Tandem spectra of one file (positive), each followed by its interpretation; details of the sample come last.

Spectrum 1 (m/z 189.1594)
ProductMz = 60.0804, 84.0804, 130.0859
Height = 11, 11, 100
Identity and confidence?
Ion formula C9H21N2O2+; adduct and structure open. Estimated probability 1.00. Retention 0.9 min.
Assigned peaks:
  60.0804: C3H10N+ (loss of C6H11NO2)
  84.0804: C5H10N+ (loss of C4H11NO2)
  130.0859: C6H12NO2+ (loss of C3H9N)
Possible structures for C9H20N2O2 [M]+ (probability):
  Nepsilon,nepsilon,nepsilon-trimethyllysine, C[N+](C)(C)CCCCC(N)C(=O)[O-] (0.42)
  not listed (0.58)

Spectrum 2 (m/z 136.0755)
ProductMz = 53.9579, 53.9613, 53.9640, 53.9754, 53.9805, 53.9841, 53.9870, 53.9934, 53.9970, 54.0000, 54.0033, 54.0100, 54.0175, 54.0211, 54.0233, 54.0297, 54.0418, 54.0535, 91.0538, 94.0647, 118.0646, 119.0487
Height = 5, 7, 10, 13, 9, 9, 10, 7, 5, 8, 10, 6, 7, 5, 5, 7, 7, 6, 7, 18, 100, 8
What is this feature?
Ion formula C8H10NO+; adduct and structure open. Estimated probability 1.00. Retention 2.1 min.
Assigned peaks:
  53.9970: C2NO+ (loss of C6H10)
  91.0538: C7H7+ (loss of CH3NO)
  94.0647: C6H8N+ (loss of C2H2O)
  118.0646: C8H8N+ (loss of H2O)
  119.0487: C8H7O+ (loss of NH3)

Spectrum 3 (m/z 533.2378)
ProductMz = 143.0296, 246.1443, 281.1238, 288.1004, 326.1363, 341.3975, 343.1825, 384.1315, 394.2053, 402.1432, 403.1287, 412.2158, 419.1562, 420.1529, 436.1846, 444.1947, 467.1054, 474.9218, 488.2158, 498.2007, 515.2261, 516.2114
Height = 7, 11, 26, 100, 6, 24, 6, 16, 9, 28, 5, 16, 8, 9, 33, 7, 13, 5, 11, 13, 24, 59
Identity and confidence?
Ion C21H37N6O8S+, likely [M+H]+ of C21H36N6O8S; structure open. Estimated probability 0.96. Retention 2.4 min.
Assigned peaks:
  246.1443: C10H20N3O4+
  281.1238: C12H17N4O4+
  326.1363: C11H24N3O6S+
  384.1315: C15H22N5O5S+ (loss of C6H15NO3)
  402.1432: C15H24N5O6S+ (loss of C6H13NO2)
  420.1529: C15H26N5O7S+ (loss of C6H11NO)
  436.1846: C16H30N5O7S+ (loss of C5H7NO)
  488.2158: C20H34N5O7S+ (loss of CH3NO)
  498.2007: C21H32N5O7S+ (loss of H2O + NH3)
  515.2261: C21H35N6O7S+ (loss of H2O)
  516.2114: C21H34N5O8S+ (loss of NH3)

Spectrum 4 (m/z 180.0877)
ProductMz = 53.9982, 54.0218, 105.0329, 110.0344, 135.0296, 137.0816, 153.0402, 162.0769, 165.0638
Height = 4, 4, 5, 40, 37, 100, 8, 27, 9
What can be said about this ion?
Ion C7H10N5O+, likely [M+H]+ of C7H9N5O; structure open. Likely class: Imidazopyrimidines. Estimated probability 0.99. Retention 2.8 min.
Assigned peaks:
  53.9982: C2NO+ (loss of C5H10N4)
  110.0344: C4H4N3O+ (loss of C3H6N2)
  135.0296: C5H3N4O+ (loss of C2H7N)
  137.0816: C6H9N4+ (loss of HNCO)
  162.0769: C7H8N5+ (loss of H2O)
Possible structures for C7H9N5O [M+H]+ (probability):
  CN(C)c1nc2nc[nH]c2c(=O)[nH]1 (0.16)
  not listed (0.84)

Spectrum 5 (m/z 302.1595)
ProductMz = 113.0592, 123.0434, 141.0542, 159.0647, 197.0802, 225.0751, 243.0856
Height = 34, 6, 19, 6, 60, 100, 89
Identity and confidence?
Ion formula C14H24NO6+; adduct and structure open. Estimated probability 0.98. Retention 2.9 min.
Assigned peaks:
  113.0592: C6H9O2+ (loss of C8H15NO4)
  123.0434: C7H7O2+ (loss of C7H17NO4)
  141.0542: C7H9O3+ (loss of C7H15NO3)
  159.0647: C7H11O4+ (loss of C7H13NO2)
  197.0802: C10H13O4+ (loss of C4H11NO2)
  225.0751: C11H13O5+ (loss of C3H11NO)
  243.0856: C11H15O6+ (loss of C3H9N)

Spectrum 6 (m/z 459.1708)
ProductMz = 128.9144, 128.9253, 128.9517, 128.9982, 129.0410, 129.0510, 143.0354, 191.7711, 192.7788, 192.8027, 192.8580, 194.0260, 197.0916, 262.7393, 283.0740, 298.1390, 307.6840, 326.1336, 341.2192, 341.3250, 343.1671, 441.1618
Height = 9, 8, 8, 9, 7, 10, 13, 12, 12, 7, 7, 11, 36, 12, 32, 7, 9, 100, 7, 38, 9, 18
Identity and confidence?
No confident match or formula. Retention 3.1 min.

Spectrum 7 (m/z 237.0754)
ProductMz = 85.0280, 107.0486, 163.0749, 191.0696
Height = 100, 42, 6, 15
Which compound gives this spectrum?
Ion formula C12H13O5+; adduct and structure open. Estimated probability 0.99. Retention 3.8 min.
Assigned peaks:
  85.0280: C4H5O2+ (loss of C8H8O3)
  107.0486: C7H7O+ (loss of C5H6O4)
  163.0749: C10H11O2+ (loss of C2H2O3)
  191.0696: C11H11O3+ (loss of CH2O2)

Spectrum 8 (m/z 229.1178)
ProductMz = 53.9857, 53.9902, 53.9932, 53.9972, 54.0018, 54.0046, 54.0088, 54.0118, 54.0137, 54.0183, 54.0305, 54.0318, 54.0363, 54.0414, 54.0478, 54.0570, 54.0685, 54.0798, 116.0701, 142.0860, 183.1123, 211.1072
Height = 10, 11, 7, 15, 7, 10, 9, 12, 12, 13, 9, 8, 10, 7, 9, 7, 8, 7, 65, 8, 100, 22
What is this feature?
Ion C10H17N2O4+, likely [M+H]+ of C10H16N2O4; structure open. Likely class: Carboxylic acids and derivatives. Estimated probability 0.94. Retention 3.9 min.
Assigned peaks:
  53.9972: C2NO+ (loss of C8H17NO3)
  116.0701: C5H10NO2+ (loss of C5H7NO2)
  142.0860: C7H12NO2+ (loss of C3H5NO2)
  183.1123: C9H15N2O2+ (loss of CH2O2)
  211.1072: C10H15N2O3+ (loss of H2O)

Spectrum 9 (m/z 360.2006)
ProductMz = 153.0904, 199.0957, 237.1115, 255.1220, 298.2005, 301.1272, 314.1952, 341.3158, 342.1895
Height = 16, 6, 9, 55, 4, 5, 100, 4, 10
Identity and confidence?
Ion C17H30NO7+, likely [M+H]+ of C17H29NO7; structure open. Estimated probability 0.72. Retention 4.2 min.
Assigned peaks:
  153.0904: C9H13O2+
  199.0957: C10H15O4+ (loss of C7H15NO3)
  255.1220: C13H19O5+ (loss of C4H11NO2)
  298.2005: C16H28NO4+ (loss of CH2O3)
  301.1272: C14H21O7+ (loss of C3H9N)
  314.1952: C16H28NO5+ (loss of CH2O2)
  342.1895: C17H28NO6+ (loss of H2O)

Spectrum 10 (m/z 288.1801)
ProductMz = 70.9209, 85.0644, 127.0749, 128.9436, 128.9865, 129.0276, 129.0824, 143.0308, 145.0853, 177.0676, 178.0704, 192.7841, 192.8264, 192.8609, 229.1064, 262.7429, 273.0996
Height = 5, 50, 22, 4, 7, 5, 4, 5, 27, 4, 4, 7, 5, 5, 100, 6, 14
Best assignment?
Ion formula C14H26NO5+; adduct and structure open. Estimated probability 0.97. Retention 4.3 min.
Assigned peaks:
  85.0644: C5H9O+
  127.0749: C7H11O2+ (loss of C7H15NO3)
  145.0853: C7H13O3+ (loss of C7H13NO2)
  178.0704: C6H12NO5+ (loss of C8H14)
  229.1064: C11H17O5+ (loss of C3H9N)

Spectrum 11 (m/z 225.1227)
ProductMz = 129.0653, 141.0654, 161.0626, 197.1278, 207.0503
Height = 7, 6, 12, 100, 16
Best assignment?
Ion formula C11H17N2O3+; adduct and structure open. This ion alone may not settle the call. Estimated probability 0.93. Retention 4.7 min.
Assigned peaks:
  129.0653: C5H9N2O2+ (loss of C6H8O)
  141.0654: C6H9N2O2+ (loss of C5H8O)
  197.1278: C10H17N2O2+ (loss of CO)

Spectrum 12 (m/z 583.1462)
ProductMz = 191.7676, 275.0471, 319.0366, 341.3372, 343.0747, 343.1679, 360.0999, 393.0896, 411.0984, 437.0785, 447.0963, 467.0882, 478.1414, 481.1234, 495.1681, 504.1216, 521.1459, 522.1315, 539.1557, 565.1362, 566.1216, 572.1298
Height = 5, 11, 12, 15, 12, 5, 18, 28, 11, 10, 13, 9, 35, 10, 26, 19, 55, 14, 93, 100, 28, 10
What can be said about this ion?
Formula only (level 4): ion C28H20FN8O6+; adduct uncertain. Retention 4.8 min.
Assigned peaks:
  478.1414: C26H17FN7O2+ (loss of C2H3NO4)
  481.1234: C25H17N6O5+ (loss of C3H3FN2O)
  495.1681: C26H20FN8O2+ (loss of C2O4)
  504.1216: C27H15FN7O3+ (loss of CH5NO3)
  521.1459: C27H18FN8O3+ (loss of CH2O3)
  522.1315: C27H17FN7O4+ (loss of CH3NO2)
  539.1557: C27H20FN8O4+ (loss of CO2)
  565.1362: C28H18FN8O5+ (loss of H2O)
  566.1216: C28H17FN7O6+ (loss of NH3)

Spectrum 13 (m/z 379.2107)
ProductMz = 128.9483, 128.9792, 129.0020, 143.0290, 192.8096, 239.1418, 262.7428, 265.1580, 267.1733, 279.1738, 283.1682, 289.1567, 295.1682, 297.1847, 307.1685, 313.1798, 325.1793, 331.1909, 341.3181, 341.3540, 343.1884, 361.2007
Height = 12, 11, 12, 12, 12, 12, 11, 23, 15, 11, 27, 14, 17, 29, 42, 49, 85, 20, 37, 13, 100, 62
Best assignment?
Ion C21H31O6+, likely [M+H]+ of C21H30O6; structure open. Estimated probability 0.97. Retention 5.2 min.
Assigned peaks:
  265.1580: C19H21O+ (loss of C2H10O5)
  267.1733: C19H23O+ (loss of C2H8O5)
  279.1738: C20H23O+ (loss of CH8O5)
  283.1682: C19H23O2+ (loss of C2H8O4)
  295.1682: C20H23O2+ (loss of CH8O4)
  297.1847: C20H25O2+ (loss of CH6O4)
  307.1685: C21H23O2+ (loss of H8O4)
  313.1798: C20H25O3+ (loss of CH6O3)
  325.1793: C21H25O3+ (loss of 3 H2O)
  343.1884: C21H27O4+ (loss of 2 H2O)
  361.2007: C21H29O5+ (loss of H2O)

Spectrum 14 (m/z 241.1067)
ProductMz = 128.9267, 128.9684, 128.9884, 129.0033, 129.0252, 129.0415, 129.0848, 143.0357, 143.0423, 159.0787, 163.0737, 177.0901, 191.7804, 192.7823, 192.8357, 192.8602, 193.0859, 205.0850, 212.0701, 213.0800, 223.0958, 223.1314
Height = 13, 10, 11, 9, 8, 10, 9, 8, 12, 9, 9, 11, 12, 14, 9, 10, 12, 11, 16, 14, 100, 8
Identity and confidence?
Ion formula C12H17O5+; adduct and structure open. Estimated probability 0.94. Retention 5.4 min.
Assigned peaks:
  177.0901: C11H13O2+ (loss of CH2O2 + H2O)
  193.0859: C11H13O3+ (loss of CH4O2)
  205.0850: C12H13O3+ (loss of 2 H2O)
  223.0958: C12H15O4+ (loss of H2O)

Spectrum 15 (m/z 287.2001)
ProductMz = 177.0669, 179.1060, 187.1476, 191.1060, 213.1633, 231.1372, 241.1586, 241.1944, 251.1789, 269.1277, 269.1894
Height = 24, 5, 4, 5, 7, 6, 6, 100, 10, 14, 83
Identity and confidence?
Ion formula C19H27O2+; adduct and structure open. Estimated probability 1.00. Retention 5.9 min.
Assigned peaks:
  179.1060: C11H15O2+ (loss of C8H12)
  187.1476: C14H19+ (loss of C5H8O2)
  191.1060: C12H15O2+ (loss of C7H12)
  213.1633: C16H21+ (loss of C3H6O2)
  231.1372: C15H19O2+ (loss of C4H8)
  241.1586: C17H21O+ (loss of C2H6O)
  241.1944: C18H25+ (loss of CH2O2)
  251.1789: C19H23+ (loss of 2 H2O)
  269.1894: C19H25O+ (loss of H2O)

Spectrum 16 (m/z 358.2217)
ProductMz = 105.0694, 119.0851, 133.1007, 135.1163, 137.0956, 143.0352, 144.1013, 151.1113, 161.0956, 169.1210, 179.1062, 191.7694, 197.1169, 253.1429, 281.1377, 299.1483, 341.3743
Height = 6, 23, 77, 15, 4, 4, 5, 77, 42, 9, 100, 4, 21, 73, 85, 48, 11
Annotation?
Ion formula C18H32NO6+; adduct and structure open. Estimated probability 0.99. Retention 6.1 min.
Assigned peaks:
  105.0694: C8H9+
  119.0851: C9H11+
  133.1007: C10H13+
  135.1163: C10H15+
  137.0956: C9H13O+
  151.1113: C10H15O+
  161.0956: C11H13O+ (loss of C7H19NO5)
  169.1210: C10H17O2+ (loss of C8H15NO4)
  179.1062: C11H15O2+ (loss of C7H17NO4)
  197.1169: C11H17O3+ (loss of C7H15NO3)
  253.1429: C14H21O4+ (loss of C4H11NO2)
  281.1377: C15H21O5+ (loss of C3H11NO)
  299.1483: C15H23O6+ (loss of C3H9N)

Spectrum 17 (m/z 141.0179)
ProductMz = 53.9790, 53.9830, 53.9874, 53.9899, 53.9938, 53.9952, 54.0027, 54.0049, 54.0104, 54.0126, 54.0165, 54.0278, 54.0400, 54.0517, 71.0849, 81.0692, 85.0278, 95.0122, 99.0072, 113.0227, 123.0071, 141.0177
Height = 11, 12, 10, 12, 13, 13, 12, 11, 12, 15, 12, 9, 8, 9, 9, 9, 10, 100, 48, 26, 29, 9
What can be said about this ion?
Ion formula C6H5O4+; adduct and structure open. Estimated probability 0.99. Retention 6.5 min.
Assigned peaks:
  85.0278: C4H5O2+ (loss of C2O2)
  95.0122: C5H3O2+ (loss of CH2O2)
  99.0072: C4H3O3+ (loss of C2H2O)
  113.0227: C5H5O3+ (loss of CO)
  141.0177: C6H5O4+ (precursor)

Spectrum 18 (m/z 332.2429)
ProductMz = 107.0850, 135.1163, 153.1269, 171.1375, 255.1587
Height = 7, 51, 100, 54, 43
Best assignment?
Ion formula C17H34NO5+; adduct and structure open. Estimated probability 0.97. Retention 6.5 min.
Assigned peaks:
  107.0850: C8H11+
  135.1163: C10H15+ (loss of C7H19NO5)
  153.1269: C10H17O+ (loss of C7H17NO4)
  171.1375: C10H19O2+ (loss of C7H15NO3)
  255.1587: C14H23O4+ (loss of C3H11NO)

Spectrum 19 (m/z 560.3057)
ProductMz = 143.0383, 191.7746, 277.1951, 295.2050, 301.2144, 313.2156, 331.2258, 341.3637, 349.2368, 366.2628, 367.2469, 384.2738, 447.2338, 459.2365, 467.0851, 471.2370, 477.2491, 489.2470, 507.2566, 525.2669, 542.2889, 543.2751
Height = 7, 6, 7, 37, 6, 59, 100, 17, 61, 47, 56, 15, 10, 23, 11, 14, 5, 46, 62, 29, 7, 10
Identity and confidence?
Ion formula C27H46NO11+; adduct and structure open. Likely class: Steroids and steroid derivatives. Estimated probability 1.00. Retention 6.8 min.
Assigned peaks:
  277.1951: C21H25+
  295.2050: C21H27O+
  301.2144: C20H29O2+
  331.2258: C21H31O3+
  349.2368: C21H33O4+
  366.2628: C21H36NO4+ (loss of C6H10O7)
  367.2469: C21H35O5+ (loss of C6H11NO6)
  384.2738: C21H38NO5+ (loss of C6H8O6)
  459.2365: C26H35O7+ (loss of CH11NO4)
  471.2370: C27H35O7+ (loss of H11NO4)
  489.2470: C27H37O8+ (loss of H9NO3)
  507.2566: C27H39O9+ (loss of 2 H2O + NH3)
  525.2669: C27H41O10+ (loss of H2O + NH3)

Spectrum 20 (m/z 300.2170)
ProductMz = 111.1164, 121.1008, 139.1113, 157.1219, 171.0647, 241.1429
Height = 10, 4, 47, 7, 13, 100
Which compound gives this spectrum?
Ion formula C16H30NO4+; adduct and structure open. Likely class: Fatty Acyls. Estimated probability 0.99. Retention 7.0 min.
Assigned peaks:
  111.1164: C8H15+ (loss of C8H15NO4)
  121.1008: C9H13+ (loss of C7H17NO4)
  139.1113: C9H15O+ (loss of C7H15NO3)
  157.1219: C9H17O2+ (loss of C7H13NO2)
  171.0647: C8H11O4+ (loss of C8H19N)
  241.1429: C13H21O4+ (loss of C3H9N)

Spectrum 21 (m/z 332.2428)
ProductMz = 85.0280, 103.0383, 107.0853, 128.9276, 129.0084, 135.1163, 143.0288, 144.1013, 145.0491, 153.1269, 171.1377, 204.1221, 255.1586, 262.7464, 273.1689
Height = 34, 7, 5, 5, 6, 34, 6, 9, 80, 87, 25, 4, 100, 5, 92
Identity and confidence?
Ion formula C17H34NO5+; adduct and structure open. Estimated probability 0.92. Retention 7.3 min.
Assigned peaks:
  85.0280: C4H5O2+
  103.0383: C4H7O3+
  107.0853: C8H11+
  135.1163: C10H15+ (loss of C7H19NO5)
  144.1013: C7H14NO2+ (loss of C10H20O3)
  145.0491: C6H9O4+ (loss of C11H25NO)
  153.1269: C10H17O+ (loss of C7H17NO4)
  171.1377: C10H19O2+ (loss of C7H15NO3)
  204.1221: C9H18NO4+ (loss of C8H16O)
  255.1586: C14H23O4+ (loss of C3H11NO)
  273.1689: C14H25O5+ (loss of C3H9N)

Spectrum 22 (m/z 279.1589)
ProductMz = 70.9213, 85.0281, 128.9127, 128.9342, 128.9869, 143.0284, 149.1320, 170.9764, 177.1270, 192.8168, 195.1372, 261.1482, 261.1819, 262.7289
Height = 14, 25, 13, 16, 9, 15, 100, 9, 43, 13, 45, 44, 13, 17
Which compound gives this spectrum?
Ion formula C16H23O4+; adduct and structure open. Estimated probability 0.98. Retention 7.9 min.
Assigned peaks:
  85.0281: C4H5O2+ (loss of C12H18O2)
  149.1320: C11H17+ (loss of C5H6O4)
  177.1270: C12H17O+ (loss of C4H6O3)
  195.1372: C12H19O2+ (loss of C4H4O2)
  261.1482: C16H21O3+ (loss of H2O)
Possible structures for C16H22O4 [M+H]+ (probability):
  7-oxobrefeldin A, CC1CCCC=CC2CC(=O)CC2C(O)C=CC(=O)O1 (0.14)
  C=C(C)C1C(C)C2CC(C(=O)OC3COC(=O)C3)C1C2 (0.13)
  not listed (0.73)

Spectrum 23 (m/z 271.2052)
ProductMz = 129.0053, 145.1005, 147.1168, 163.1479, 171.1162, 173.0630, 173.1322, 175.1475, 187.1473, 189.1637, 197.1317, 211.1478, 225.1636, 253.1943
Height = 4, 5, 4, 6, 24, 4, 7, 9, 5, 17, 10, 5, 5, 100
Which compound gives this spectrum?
Ion formula C19H27O+; adduct and structure open. Estimated probability 1.00. Retention 8.3 min.
Assigned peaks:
  145.1005: C11H13+ (loss of C8H14O)
  147.1168: C11H15+ (loss of C8H12O)
  163.1479: C12H19+ (loss of C7H8O)
  171.1162: C13H15+ (loss of C6H12O)
  173.1322: C13H17+ (loss of C6H10O)
  175.1475: C13H19+ (loss of C6H8O)
  187.1473: C14H19+ (loss of C5H8O)
  189.1637: C14H21+ (loss of C5H6O)
  197.1317: C15H17+ (loss of C4H10O)
  211.1478: C16H19+ (loss of C3H8O)
  225.1636: C17H21+ (loss of C2H6O)
  253.1943: C19H25+ (loss of H2O)

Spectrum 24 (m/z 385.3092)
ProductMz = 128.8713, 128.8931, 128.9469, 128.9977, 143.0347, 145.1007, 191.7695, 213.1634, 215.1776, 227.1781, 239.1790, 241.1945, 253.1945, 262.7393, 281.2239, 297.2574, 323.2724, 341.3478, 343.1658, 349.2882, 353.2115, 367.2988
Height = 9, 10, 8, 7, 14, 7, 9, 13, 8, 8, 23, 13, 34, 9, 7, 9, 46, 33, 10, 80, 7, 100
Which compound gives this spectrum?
Best ion formula, uncertain: C26H41O2+. Estimated probability 0.84. Retention 8.3 min.
Assigned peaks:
  145.1007: C11H13+
  213.1634: C16H21+ (loss of C10H20O2)
  227.1781: C17H23+ (loss of C9H18O2)
  239.1790: C18H23+ (loss of C8H18O2)
  241.1945: C18H25+ (loss of C8H16O2)
  253.1945: C19H25+ (loss of C7H16O2)
  297.2574: C22H33+ (loss of C4H8O2)
  323.2724: C24H35+ (loss of C2H6O2)
  349.2882: C26H37+ (loss of 2 H2O)
  367.2988: C26H39O+ (loss of H2O)

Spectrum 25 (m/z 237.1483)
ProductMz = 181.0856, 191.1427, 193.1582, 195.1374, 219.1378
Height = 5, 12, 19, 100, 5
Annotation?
Ion formula C14H21O3+; adduct and structure open. Estimated probability 0.99. Retention 8.4 min.
Assigned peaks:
  181.0856: C10H13O3+ (loss of C4H8)
  191.1427: C13H19O+ (loss of CH2O2)
  193.1582: C13H21O+ (loss of CO2)
  195.1374: C12H19O2+ (loss of C2H2O)
  219.1378: C14H19O2+ (loss of H2O)

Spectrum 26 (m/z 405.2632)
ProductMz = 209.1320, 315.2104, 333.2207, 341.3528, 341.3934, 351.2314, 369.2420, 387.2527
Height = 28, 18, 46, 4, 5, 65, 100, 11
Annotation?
Ion C24H37O5+, likely [M+H]+ of C24H36O5; structure open. Estimated probability 0.87. Retention 8.6 min.
Assigned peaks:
  209.1320: C16H17+ (loss of C8H20O5)
  315.2104: C24H27+ (loss of H10O5)
  333.2207: C24H29O+ (loss of H8O4)
  351.2314: C24H31O2+ (loss of 3 H2O)
  369.2420: C24H33O3+ (loss of 2 H2O)
  387.2527: C24H35O4+ (loss of H2O)
Possible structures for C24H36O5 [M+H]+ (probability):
  12alpha-hydroxy-3,7-diketocholanic acid, CC(CCC(=O)O)C1CCC2C3C(=O)CC4CC(=O)CCC4(C)C3CC(O)C12C (0.12)
  3alpha,12alpha-Dihydroxy-6-oxo-5beta-chol-7-en-24-oic Acid, CC(CCC(=O)O)C1CCC2C3=CC(=O)C4CC(O)CCC4(C)C3CC(O)C21C (0.06)
  not listed (0.82)

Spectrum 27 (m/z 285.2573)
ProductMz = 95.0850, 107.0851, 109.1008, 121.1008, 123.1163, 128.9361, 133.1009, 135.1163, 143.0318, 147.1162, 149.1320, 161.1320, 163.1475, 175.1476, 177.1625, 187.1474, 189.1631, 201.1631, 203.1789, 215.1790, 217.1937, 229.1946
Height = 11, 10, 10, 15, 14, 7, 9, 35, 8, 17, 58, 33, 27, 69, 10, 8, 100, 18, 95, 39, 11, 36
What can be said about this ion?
Ion formula C21H33+; adduct and structure open. Estimated probability 1.00. Retention 9.1 min.
Assigned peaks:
  95.0850: C7H11+ (loss of C14H22)
  107.0851: C8H11+ (loss of C13H22)
  109.1008: C8H13+ (loss of C13H20)
  121.1008: C9H13+ (loss of C12H20)
  123.1163: C9H15+ (loss of C12H18)
  133.1009: C10H13+ (loss of C11H20)
  135.1163: C10H15+ (loss of C11H18)
  147.1162: C11H15+ (loss of C10H18)
  149.1320: C11H17+ (loss of C10H16)
  161.1320: C12H17+ (loss of C9H16)
  163.1475: C12H19+ (loss of C9H14)
  175.1476: C13H19+ (loss of C8H14)
  177.1625: C13H21+ (loss of C8H12)
  187.1474: C14H19+ (loss of C7H14)
  189.1631: C14H21+ (loss of C7H12)
  201.1631: C15H21+ (loss of C6H12)
  203.1789: C15H23+ (loss of C6H10)
  215.1790: C16H23+ (loss of C5H10)
  217.1937: C16H25+ (loss of C5H8)
  229.1946: C17H25+ (loss of C4H8)

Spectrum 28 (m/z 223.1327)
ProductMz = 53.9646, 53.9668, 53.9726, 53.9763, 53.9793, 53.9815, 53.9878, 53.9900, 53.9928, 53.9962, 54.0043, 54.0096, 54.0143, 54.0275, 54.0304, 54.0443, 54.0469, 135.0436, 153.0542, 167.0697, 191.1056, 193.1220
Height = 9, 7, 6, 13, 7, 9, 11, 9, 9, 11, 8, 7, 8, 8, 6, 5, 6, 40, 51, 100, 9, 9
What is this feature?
Ion formula C13H19O3+; adduct and structure open. Estimated probability 0.99. Retention 10.3 min.
Assigned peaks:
  135.0436: C8H7O2+ (loss of C5H12O)
  153.0542: C8H9O3+ (loss of C5H10)
  167.0697: C9H11O3+ (loss of C4H8)
  191.1056: C12H15O2+ (loss of CH4O)
  193.1220: C12H17O2+ (loss of CH2O)

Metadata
Sample origin: Homo sapiens
Mass spectrometer: LTQ Orbitrap
Sample: treatment: bilberry (Vaccinium myrtillus) supplement; material: urine; time: 30 min; method: positive ionization, DDA, LTQ Orbitrap
Title: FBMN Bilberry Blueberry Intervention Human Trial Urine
